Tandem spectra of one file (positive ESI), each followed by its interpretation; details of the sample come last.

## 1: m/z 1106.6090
strong (>30%): 97.0651 [C6H9O+] 95.0494 [C6H7O+] 113.0598 [C6H9O2+] 273.1327 [C13H21O6+]
medium (5-30%): 87.0445 [C4H7O2+] 145.0858 [C7H13O3+] 225.1115 [C12H17O4+] 255.1219 [C13H19O5+] 131.0703 [C6H11O3+] 85.0289 [C4H5O2+] 143.0701 [C7H11O3+] 129.0545 [C6H9O3+] 323.1326 [C13H23O9+] 115.0754 [C6H11O2+] 111.0442 [C6H7O2+] 295.2053 [C21H27O+] 313.2151 [C21H29O2+] 223.0962 [C12H15O4+] 207.1008 [C12H15O3+] 181.0854 [C10H13O3+] 199.0954 335.1466
Interpretation: Likely formula C54H88O22 ([M+NH4]+, ion C54H92NO22+). Class: Steroids and steroid derivatives. (p = 0.96). RT = 6.1 min

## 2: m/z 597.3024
strong (>30%): 370.1390 [C19H20N3O5+] 314.1495 [C17H20N3O3+] 70.0657 [C4H8N+]
medium (5-30%): 228.1704 [C11H22N3O2+] 467.1920 [C24H27N4O6+ loss of C6H14N2O] 183.1489 [C10H19N2O+] 597.3024 [C30H41N6O7+ (precursor)] 496.2915 [C27H38N5O4+ loss of C3H3NO3] 524.2881 [C28H38N5O5+ loss of C2H3NO2] 342.1436 552.2814 [C29H38N5O6+ loss of CH3NO] 411.2035 [C22H27N4O4+ loss of C8H14N2O3] 580.2766 [C30H38N5O7+ loss of NH3] 149.0234 [C8H5O3+] 211.1443 [C11H19N2O2+] 421.1844 [C18H25N6O6+ loss of C12H16O] 89.0600 286.1540 352.1280 439.1987 [C23H27N4O5+ loss of C7H14N2O2] 383.2059 202.0495 [C11H8NO3+]
Interpretation: Likely formula C30H40N6O7 ([M+H]+, ion C30H41N6O7+). Class: Carboxylic acids and derivatives. (p = 0.93). RT = 6.1 min

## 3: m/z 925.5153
strong (>30%): 97.0651 [C6H9O+] 311.2000 [C21H27O2+]
medium (5-30%): 113.0599 [C6H9O2+] 85.0286 [C4H5O2+] 907.5004 95.0494 [C6H7O+] 131.0704 [C6H11O3+] 293.1898 [C21H25O+] 145.0857 [C7H13O3+] 69.0341 [C4H5O+] 329.2114 [C21H29O3+] 738.6789 99.0445 [C5H7O2+]
weak (<5%): 129.0548 [C6H9O3+] 87.0448 [C4H7O2+] 676.5685 79.0550 [C6H7+] 251.1793 [C19H23+] 378.7103 241.7693 130.0307 262.9359
Interpretation: Composition C48H77O17+; not identified further. Class: Steroids and steroid derivatives. (p = 0.97). RT = 6.2 min

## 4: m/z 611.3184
strong (>30%): 565.3126 [C30H41N6O5+ loss of CH2O2] 583.3226 [C30H43N6O6+ loss of CO]
medium (5-30%): 537.3179 [C29H41N6O4+ loss of C2H2O3] 593.3077 [C31H41N6O6+ loss of H2O] 213.1382 [C14H17N2+] 611.3189 [C31H43N6O7+ (precursor)] 259.1436 [C15H19N2O2+] 452.2294 [C24H30N5O4+ loss of C7H13NO3] 401.1813 [C20H25N4O5+] 498.2334 [C25H32N5O6+ loss of C6H11NO] 303.0505 335.1706 [C16H23N4O4+] 307.1756 183.1487 [C10H19N2O+] 155.0816 [C7H11N2O2+] 211.1444 [C11H19N2O2+] 469.2785 [C21H37N6O6+ loss of C10H6O] 298.1550 [C17H20N3O2+] 547.3005
weak (<5%): 373.1866 [C19H25N4O4+] 594.2904 [C31H40N5O7+ loss of NH3] 520.2886
Interpretation: Likely formula C31H42N6O7 ([M+H]+, ion C31H43N6O7+). (p = 0.96). RT = 6.4 min

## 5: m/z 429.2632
strong (>30%): 311.2000 [C21H27O2+ loss of C5H10O3]
medium (5-30%): 411.2525 [C26H35O4+ loss of H2O] 293.1896 [C21H25O+ loss of C5H12O4] 251.1788 [C19H23+ loss of C7H14O5]
Interpretation: Composition C26H37O5+; not identified further. Class: Steroids and steroid derivatives. (p = 1.00). RT = 6.5 min

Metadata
Organism or sample type: Stapelia
MS platform: Orbitrap Fusion
Sample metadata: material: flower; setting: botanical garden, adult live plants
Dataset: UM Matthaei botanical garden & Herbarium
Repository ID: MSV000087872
